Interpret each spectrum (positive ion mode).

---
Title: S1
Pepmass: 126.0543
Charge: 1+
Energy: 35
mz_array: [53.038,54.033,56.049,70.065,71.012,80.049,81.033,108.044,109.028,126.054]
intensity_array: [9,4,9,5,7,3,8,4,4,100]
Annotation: Ion formula C6H8NO2+; adduct and structure open. tR 1.4 min.
Fragment ions: 126.054: C6H8NO2+ precursor; 109.028: C6H5O2+ (loss of NH3); 108.044: C6H6NO+ (loss of H2O); 81.033: C5H5O+ (loss of CH3NO); 80.049: C5H6N+ (loss of CH2O2); 71.012: C3H3O2+ (loss of C3H5N); 70.065: C4H8N+ (loss of C2O2); 56.049: C3H6N+ (loss of C3H2O2); 54.033: C3H4N+ (loss of C3H4O2); 53.038: C4H5+ (loss of C2H3NO2)

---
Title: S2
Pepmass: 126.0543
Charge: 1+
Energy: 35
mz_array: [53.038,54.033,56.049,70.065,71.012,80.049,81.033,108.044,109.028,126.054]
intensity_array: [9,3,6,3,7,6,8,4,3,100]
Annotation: Ion formula C6H8NO2+; adduct and structure open. tR 1.2 min.
Fragment ions: 126.054: C6H8NO2+ precursor; 109.028: C6H5O2+ (loss of NH3); 108.044: C6H6NO+ (loss of H2O); 81.033: C5H5O+ (loss of CH3NO); 80.049: C5H6N+ (loss of CH2O2); 71.012: C3H3O2+ (loss of C3H5N); 70.065: C4H8N+ (loss of C2O2); 56.049: C3H6N+ (loss of C3H2O2); 54.033: C3H4N+ (loss of C3H4O2); 53.038: C4H5+ (loss of C2H3NO2)

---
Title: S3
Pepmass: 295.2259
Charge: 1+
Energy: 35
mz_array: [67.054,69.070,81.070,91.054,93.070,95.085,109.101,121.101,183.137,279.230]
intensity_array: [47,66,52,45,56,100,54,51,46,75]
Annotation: Ion formula C18H31O3+; adduct and structure open. tR 1.7 min.
Fragment ions: 183.137: C11H19O2+; 121.101: C9H13+; 109.101: C8H13+; 95.085: C7H11+; 93.070: C7H9+; 91.054: C7H7+; 81.070: C6H9+; 69.070: C5H9+; 67.054: C5H7+

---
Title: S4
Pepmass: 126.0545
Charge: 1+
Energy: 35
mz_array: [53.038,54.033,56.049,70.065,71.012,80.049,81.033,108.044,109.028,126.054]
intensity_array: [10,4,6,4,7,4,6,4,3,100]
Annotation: Ion formula C6H8NO2+; adduct and structure open. tR 1.1 min.
Fragment ions: 126.054: C6H8NO2+ precursor; 109.028: C6H5O2+ (loss of NH3); 108.044: C6H6NO+ (loss of H2O); 81.033: C5H5O+ (loss of CH3NO); 80.049: C5H6N+ (loss of CH2O2); 71.012: C3H3O2+ (loss of C3H5N); 70.065: C4H8N+ (loss of C2O2); 56.049: C3H6N+ (loss of C3H2O2); 54.033: C3H4N+ (loss of C3H4O2); 53.038: C4H5+ (loss of C2H3NO2)

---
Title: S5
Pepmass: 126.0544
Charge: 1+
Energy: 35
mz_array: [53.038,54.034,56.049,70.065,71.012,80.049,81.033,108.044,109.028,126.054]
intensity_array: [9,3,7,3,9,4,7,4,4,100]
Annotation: Ion formula C6H8NO2+; adduct and structure open. tR 1.5 min.
Fragment ions: 126.054: C6H8NO2+ precursor; 109.028: C6H5O2+ (loss of NH3); 108.044: C6H6NO+ (loss of H2O); 81.033: C5H5O+ (loss of CH3NO); 80.049: C5H6N+ (loss of CH2O2); 71.012: C3H3O2+ (loss of C3H5N); 70.065: C4H8N+ (loss of C2O2); 56.049: C3H6N+ (loss of C3H2O2); 54.034: C3H4N+ (loss of C3H4O2); 53.038: C4H5+ (loss of C2H3NO2)

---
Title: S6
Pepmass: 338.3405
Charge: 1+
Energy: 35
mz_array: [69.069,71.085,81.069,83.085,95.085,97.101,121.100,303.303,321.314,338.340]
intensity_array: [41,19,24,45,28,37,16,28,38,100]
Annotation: C22H43NO, seen as [M+H]+: FA 22:1 amide. tR 1.7 min.
Fragment ions: 338.340: C22H44NO+ precursor; 321.314: C22H41O+ (loss of NH3); 303.303: C22H39+ (loss of H2O + NH3); 121.100: C9H13+; 97.101: C7H13+; 95.085: C7H11+; 83.085: C6H11+; 81.069: C6H9+; 71.085: C5H11+; 69.069: C5H9+

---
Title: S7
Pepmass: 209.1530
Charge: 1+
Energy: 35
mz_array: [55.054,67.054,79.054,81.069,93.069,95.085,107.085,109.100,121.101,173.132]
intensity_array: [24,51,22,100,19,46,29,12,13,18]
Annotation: Ion formula C13H21O2+; adduct and structure open. tR 1.7 min.
Fragment ions: 173.132: C13H17+ (loss of 2 H2O); 121.101: C9H13+ (loss of C4H8O2); 109.100: C8H13+; 107.085: C8H11+; 95.085: C7H11+; 93.069: C7H9+; 81.069: C6H9+; 79.054: C6H7+; 67.054: C5H7+; 55.054: C4H7+

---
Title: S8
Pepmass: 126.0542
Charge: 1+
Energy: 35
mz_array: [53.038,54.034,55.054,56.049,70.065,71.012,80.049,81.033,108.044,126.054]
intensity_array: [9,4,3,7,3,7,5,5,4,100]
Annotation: Ion formula C6H8NO2+; adduct and structure open. tR 0.9 min.
Fragment ions: 126.054: C6H8NO2+ precursor; 108.044: C6H6NO+ (loss of H2O); 81.033: C5H5O+ (loss of CH3NO); 80.049: C5H6N+ (loss of CH2O2); 71.012: C3H3O2+ (loss of C3H5N); 70.065: C4H8N+ (loss of C2O2); 56.049: C3H6N+ (loss of C3H2O2); 55.054: C4H7+ (loss of C2HNO2); 54.034: C3H4N+ (loss of C3H4O2); 53.038: C4H5+ (loss of C2H3NO2)

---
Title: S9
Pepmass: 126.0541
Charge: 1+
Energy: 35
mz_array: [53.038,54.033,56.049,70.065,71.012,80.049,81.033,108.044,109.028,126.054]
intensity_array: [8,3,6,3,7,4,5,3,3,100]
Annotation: Ion C6H8NO2+, likely [M+H]+ of C6H7NO2; structure open. tR 1.6 min.
Fragment ions: 126.054: C6H8NO2+ precursor; 109.028: C6H5O2+ (loss of NH3); 108.044: C6H6NO+ (loss of H2O); 81.033: C5H5O+ (loss of CH3NO); 80.049: C5H6N+ (loss of CH2O2); 71.012: C3H3O2+ (loss of C3H5N); 70.065: C4H8N+ (loss of C2O2); 56.049: C3H6N+ (loss of C3H2O2); 54.033: C3H4N+ (loss of C3H4O2); 53.038: C4H5+ (loss of C2H3NO2)
Chance of each structure for C6H7NO2 [M+H]+: 2-methyl-4H-1,4-oxazepin-5-one, CC1=CNC(=O)C=CO1 6%; Cc1occc(=O)c1N (in silico) 4%; Cc1c(N)occc1=O (in silico) 3%; none of these 87%

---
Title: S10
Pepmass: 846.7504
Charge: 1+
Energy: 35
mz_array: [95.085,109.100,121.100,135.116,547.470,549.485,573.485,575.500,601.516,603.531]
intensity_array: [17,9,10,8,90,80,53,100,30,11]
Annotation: Level 3: TG 50:3 | C53H96O6 | [M+NH4]+. tR 1.6 min.
Fragment ions: 603.531: C39H71O4+; 601.516: C39H69O4+; 575.500: C37H67O4+; 573.485: C37H65O4+; 549.485: C35H65O4+; 547.470: C35H63O4+; 135.116: C10H15+; 121.100: C9H13+; 109.100: C8H13+; 95.085: C7H11+

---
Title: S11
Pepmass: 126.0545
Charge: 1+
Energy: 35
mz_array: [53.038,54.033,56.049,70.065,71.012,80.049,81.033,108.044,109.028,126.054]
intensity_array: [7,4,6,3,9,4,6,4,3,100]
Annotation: Ion formula C6H8NO2+; adduct and structure open. tR 1.6 min.
Fragment ions: 126.054: C6H8NO2+ precursor; 109.028: C6H5O2+ (loss of NH3); 108.044: C6H6NO+ (loss of H2O); 81.033: C5H5O+ (loss of CH3NO); 80.049: C5H6N+ (loss of CH2O2); 71.012: C3H3O2+ (loss of C3H5N); 70.065: C4H8N+ (loss of C2O2); 56.049: C3H6N+ (loss of C3H2O2); 54.033: C3H4N+ (loss of C3H4O2); 53.038: C4H5+ (loss of C2H3NO2)

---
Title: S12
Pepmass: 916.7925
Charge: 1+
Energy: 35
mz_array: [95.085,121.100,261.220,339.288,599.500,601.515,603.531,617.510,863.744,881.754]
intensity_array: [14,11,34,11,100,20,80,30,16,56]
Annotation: Level 3: C57H102O7 | [M+NH4]+ | TG 54:4;O or isomer. tR 1.7 min.
Fragment ions: 881.754: C57H101O6+ (loss of H2O + NH3); 863.744: C57H99O5+ (loss of 2 H2O + NH3); 617.510: C39H69O5+; 603.531: C39H71O4+; 601.515: C39H69O4+; 599.500: C39H67O4+; 339.288: C21H39O3+; 261.220: C18H29O+; 121.100: C9H13+

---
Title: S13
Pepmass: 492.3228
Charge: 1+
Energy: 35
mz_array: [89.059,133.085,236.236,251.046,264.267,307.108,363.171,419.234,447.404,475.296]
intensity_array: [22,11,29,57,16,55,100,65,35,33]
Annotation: Ion formula C28H47NO4P+; adduct and structure open. tR 1.7 min.
Fragment ions: 475.296: C28H44O4P+ (loss of NH3); 419.234: C24H36O4P+ (loss of C4H11N); 363.171: C20H28O4P+; 307.108: C16H20O4P+; 264.267: C18H34N+; 251.046: C12H12O4P+; 236.236: C16H30N+

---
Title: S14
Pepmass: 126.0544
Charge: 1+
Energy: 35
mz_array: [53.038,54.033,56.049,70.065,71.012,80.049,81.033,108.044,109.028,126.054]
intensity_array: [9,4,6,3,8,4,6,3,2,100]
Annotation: Ion formula C6H8NO2+; adduct and structure open. tR 1.0 min.
Fragment ions: 126.054: C6H8NO2+ precursor; 109.028: C6H5O2+ (loss of NH3); 108.044: C6H6NO+ (loss of H2O); 81.033: C5H5O+ (loss of CH3NO); 80.049: C5H6N+ (loss of CH2O2); 71.012: C3H3O2+ (loss of C3H5N); 70.065: C4H8N+ (loss of C2O2); 56.049: C3H6N+ (loss of C3H2O2); 54.033: C3H4N+ (loss of C3H4O2); 53.038: C4H5+ (loss of C2H3NO2)

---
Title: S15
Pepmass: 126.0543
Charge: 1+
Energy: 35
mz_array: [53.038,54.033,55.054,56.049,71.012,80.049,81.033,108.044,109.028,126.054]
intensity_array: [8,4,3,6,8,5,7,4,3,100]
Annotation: Ion formula C6H8NO2+; adduct and structure open. tR 1.5 min.
Fragment ions: 126.054: C6H8NO2+ precursor; 109.028: C6H5O2+ (loss of NH3); 108.044: C6H6NO+ (loss of H2O); 81.033: C5H5O+ (loss of CH3NO); 80.049: C5H6N+ (loss of CH2O2); 71.012: C3H3O2+ (loss of C3H5N); 56.049: C3H6N+ (loss of C3H2O2); 55.054: C4H7+ (loss of C2HNO2); 54.033: C3H4N+ (loss of C3H4O2); 53.038: C4H5+ (loss of C2H3NO2)

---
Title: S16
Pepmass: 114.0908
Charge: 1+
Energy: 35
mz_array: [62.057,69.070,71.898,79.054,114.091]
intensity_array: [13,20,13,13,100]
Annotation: Ion formula C6H12NO+; adduct and structure open. tR 1.5 min.
Fragment ions: 114.091: C6H12NO+ precursor; 79.054: C6H7+ (loss of H2O + NH3); 69.070: C5H9+ (loss of CH3NO)

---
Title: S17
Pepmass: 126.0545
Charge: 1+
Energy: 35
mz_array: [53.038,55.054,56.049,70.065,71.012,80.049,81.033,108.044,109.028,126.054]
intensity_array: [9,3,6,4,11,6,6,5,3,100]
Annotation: Ion formula C6H8NO2+; adduct and structure open. tR 1.3 min.
Fragment ions: 126.054: C6H8NO2+ precursor; 109.028: C6H5O2+ (loss of NH3); 108.044: C6H6NO+ (loss of H2O); 81.033: C5H5O+ (loss of CH3NO); 80.049: C5H6N+ (loss of CH2O2); 71.012: C3H3O2+ (loss of C3H5N); 70.065: C4H8N+ (loss of C2O2); 56.049: C3H6N+ (loss of C3H2O2); 55.054: C4H7+ (loss of C2HNO2); 53.038: C4H5+ (loss of C2H3NO2)

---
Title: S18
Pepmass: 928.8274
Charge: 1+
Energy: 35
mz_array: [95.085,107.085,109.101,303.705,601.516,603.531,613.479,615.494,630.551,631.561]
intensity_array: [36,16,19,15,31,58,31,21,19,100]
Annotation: Ion C59H110NO6+, likely [M+NH4]+ of C59H106O6; structure open. tR 1.7 min.
Fragment ions: 631.561: C41H75O4+; 615.494: C39H67O5+; 603.531: C39H71O4+; 601.516: C39H69O4+; 109.101: C8H13+; 107.085: C8H11+; 95.085: C7H11+

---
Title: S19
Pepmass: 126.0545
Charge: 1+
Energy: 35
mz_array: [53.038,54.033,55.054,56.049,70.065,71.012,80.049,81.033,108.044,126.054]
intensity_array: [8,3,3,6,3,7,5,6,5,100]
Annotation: Ion formula C6H8NO2+; adduct and structure open. tR 0.9 min.
Fragment ions: 126.054: C6H8NO2+ precursor; 108.044: C6H6NO+ (loss of H2O); 81.033: C5H5O+ (loss of CH3NO); 80.049: C5H6N+ (loss of CH2O2); 71.012: C3H3O2+ (loss of C3H5N); 70.065: C4H8N+ (loss of C2O2); 56.049: C3H6N+ (loss of C3H2O2); 55.054: C4H7+ (loss of C2HNO2); 54.033: C3H4N+ (loss of C3H4O2); 53.038: C4H5+ (loss of C2H3NO2)

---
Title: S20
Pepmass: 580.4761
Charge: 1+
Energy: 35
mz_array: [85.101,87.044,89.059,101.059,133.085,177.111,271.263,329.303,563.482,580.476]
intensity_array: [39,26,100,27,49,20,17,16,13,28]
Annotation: Ion formula C31H66NO8+; adduct and structure open. tR 1.6 min.
Fragment ions: 580.476: C31H66NO8+ precursor; 329.303: C20H41O3+; 271.263: C17H35O2+; 101.059: C5H9O2+; 87.044: C4H7O2+; 85.101: C6H13+

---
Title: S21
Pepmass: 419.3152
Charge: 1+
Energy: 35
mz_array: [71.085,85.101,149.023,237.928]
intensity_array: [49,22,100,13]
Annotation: Ion formula C26H43O4+; adduct and structure open. tR 1.0 min.
Fragment ions: 149.023: C8H5O3+; 85.101: C6H13+; 71.085: C5H11+
Chance of each structure for C26H42O4 [M+H]+: Diisononyl phthalate, CC(C)CCCCCCOC(=O)c1ccccc1C(=O)OCCCCCCC(C)C 34%; Maxacalcitol, C=C1C(=CC=C2CCCC3(C)C2CCC3C(C)OCCC(C)(C)O)CC(O)CC1O 6%; none of these 60%

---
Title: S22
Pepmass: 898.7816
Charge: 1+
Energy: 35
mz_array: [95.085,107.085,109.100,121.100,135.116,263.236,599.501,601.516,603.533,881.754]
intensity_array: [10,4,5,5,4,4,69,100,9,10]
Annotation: Level 3: TG 54:5 | C57H100O6 | [M+NH4]+. Only the total of carbons and double bonds is known. tR 1.6 min.
Fragment ions: 881.754: C57H101O6+ (loss of NH3); 603.533: C39H71O4+; 601.516: C39H69O4+; 599.501: C39H67O4+; 263.236: C18H31O+; 135.116: C10H15+; 121.100: C9H13+; 109.100: C8H13+; 107.085: C8H11+; 95.085: C7H11+

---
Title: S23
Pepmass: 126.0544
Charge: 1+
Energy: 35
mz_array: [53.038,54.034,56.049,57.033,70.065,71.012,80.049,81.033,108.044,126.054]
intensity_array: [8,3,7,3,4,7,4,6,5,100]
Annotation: Ion formula C6H8NO2+; adduct and structure open. tR 1.2 min.
Fragment ions: 126.054: C6H8NO2+ precursor; 108.044: C6H6NO+ (loss of H2O); 81.033: C5H5O+ (loss of CH3NO); 80.049: C5H6N+ (loss of CH2O2); 71.012: C3H3O2+ (loss of C3H5N); 70.065: C4H8N+ (loss of C2O2); 57.033: C3H5O+ (loss of C3H3NO); 56.049: C3H6N+ (loss of C3H2O2); 54.034: C3H4N+ (loss of C3H4O2); 53.038: C4H5+ (loss of C2H3NO2)

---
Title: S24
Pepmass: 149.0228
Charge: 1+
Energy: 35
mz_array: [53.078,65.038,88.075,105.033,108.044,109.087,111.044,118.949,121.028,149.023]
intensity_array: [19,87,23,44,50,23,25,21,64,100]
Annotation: Ion formula C8H5O3+; adduct and structure open. May be an in-source fragment. tR 1.3 min.
Fragment ions: 149.023: C8H5O3+ precursor; 121.028: C7H5O2+ (loss of CO); 105.033: C7H5O+ (loss of CO2); 65.038: C5H5+ (loss of C3O3)

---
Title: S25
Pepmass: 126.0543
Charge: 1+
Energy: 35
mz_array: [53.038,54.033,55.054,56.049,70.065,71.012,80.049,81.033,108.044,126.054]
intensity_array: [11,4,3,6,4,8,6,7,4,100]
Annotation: Ion formula C6H8NO2+; adduct and structure open. tR 1.3 min.
Fragment ions: 126.054: C6H8NO2+ precursor; 108.044: C6H6NO+ (loss of H2O); 81.033: C5H5O+ (loss of CH3NO); 80.049: C5H6N+ (loss of CH2O2); 71.012: C3H3O2+ (loss of C3H5N); 70.065: C4H8N+ (loss of C2O2); 56.049: C3H6N+ (loss of C3H2O2); 55.054: C4H7+ (loss of C2HNO2); 54.033: C3H4N+ (loss of C3H4O2); 53.038: C4H5+ (loss of C2H3NO2)

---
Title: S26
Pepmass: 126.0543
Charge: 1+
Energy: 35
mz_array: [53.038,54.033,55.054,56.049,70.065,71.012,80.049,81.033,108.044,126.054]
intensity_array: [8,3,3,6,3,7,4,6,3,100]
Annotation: Ion formula C6H8NO2+; adduct and structure open. tR 1.0 min.
Fragment ions: 126.054: C6H8NO2+ precursor; 108.044: C6H6NO+ (loss of H2O); 81.033: C5H5O+ (loss of CH3NO); 80.049: C5H6N+ (loss of CH2O2); 71.012: C3H3O2+ (loss of C3H5N); 70.065: C4H8N+ (loss of C2O2); 56.049: C3H6N+ (loss of C3H2O2); 55.054: C4H7+ (loss of C2HNO2); 54.033: C3H4N+ (loss of C3H4O2); 53.038: C4H5+ (loss of C2H3NO2)

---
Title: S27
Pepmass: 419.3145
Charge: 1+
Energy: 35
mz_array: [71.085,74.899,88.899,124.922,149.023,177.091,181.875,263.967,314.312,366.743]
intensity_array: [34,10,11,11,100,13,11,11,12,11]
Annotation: Ion formula C26H43O4+; adduct and structure open. tR 1.0 min.
Fragment ions: 177.091: C11H13O2+; 149.023: C8H5O3+; 71.085: C5H11+
Chance of each structure for C26H42O4 [M+H]+: Diisononyl phthalate, CC(C)CCCCCCOC(=O)c1ccccc1C(=O)OCCCCCCC(C)C 30%; Dinonyl phthalate, CCCCCCCCCOC(=O)c1ccccc1C(=O)OCCCCCCCCC 6%; Octyl decyl phthalate, CCCCCCCCCCOC(=O)c1ccccc1C(=O)OCCCCCCCC 5%; bis(4,5-dimethylheptyl) benzene-1,2-dicarboxylate, CCC(C)C(C)CCCOC(=O)c1ccccc1C(=O)OCCCC(C)C(C)CC 3%; none of these 56%

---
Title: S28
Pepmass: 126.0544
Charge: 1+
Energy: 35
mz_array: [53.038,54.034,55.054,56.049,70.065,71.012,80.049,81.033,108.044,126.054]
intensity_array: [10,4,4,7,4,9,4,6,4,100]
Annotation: Ion formula C6H8NO2+; adduct and structure open. tR 1.1 min.
Fragment ions: 126.054: C6H8NO2+ precursor; 108.044: C6H6NO+ (loss of H2O); 81.033: C5H5O+ (loss of CH3NO); 80.049: C5H6N+ (loss of CH2O2); 71.012: C3H3O2+ (loss of C3H5N); 70.065: C4H8N+ (loss of C2O2); 56.049: C3H6N+ (loss of C3H2O2); 55.054: C4H7+ (loss of C2HNO2); 54.034: C3H4N+ (loss of C3H4O2); 53.038: C4H5+ (loss of C2H3NO2)

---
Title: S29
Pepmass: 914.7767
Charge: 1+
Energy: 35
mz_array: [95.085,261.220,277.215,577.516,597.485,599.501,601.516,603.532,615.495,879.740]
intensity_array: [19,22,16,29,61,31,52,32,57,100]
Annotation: Ion C57H104NO7+, likely [M+NH4]+ of C57H100O7; structure open. Class: Glycerolipids. tR 1.7 min.
Fragment ions: 879.740: C57H99O6+ (loss of H2O + NH3); 615.495: C39H67O5+; 603.532: C39H71O4+; 601.516: C39H69O4+; 599.501: C39H67O4+; 597.485: C39H65O4+; 577.516: C37H69O4+; 277.215: C18H29O2+; 261.220: C18H29O+; 95.085: C7H11+

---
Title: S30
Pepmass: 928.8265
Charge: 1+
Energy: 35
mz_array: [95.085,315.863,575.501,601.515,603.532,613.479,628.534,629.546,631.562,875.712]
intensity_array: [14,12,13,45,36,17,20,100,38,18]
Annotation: [M+NH4]+ of TG 56:4, C59H106O6 (rule-based lipid annotation). Sum composition; the individual chains are not resolved. tR 1.6 min.
Fragment ions: 631.562: C41H75O4+; 629.546: C41H73O4+; 603.532: C39H71O4+; 601.515: C39H69O4+; 575.501: C37H67O4+; 95.085: C7H11+

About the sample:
Sample origin: Homo sapiens
MS platform: Obitrap ID-X Tribrid
Method: HILIC, positive ESI, metabolomics
Clinical group: deceased body donor
Time: 2-10 days (fresh, pre-placement)
Material: tibial bone
Decomposition stage: Fresh
Dataset: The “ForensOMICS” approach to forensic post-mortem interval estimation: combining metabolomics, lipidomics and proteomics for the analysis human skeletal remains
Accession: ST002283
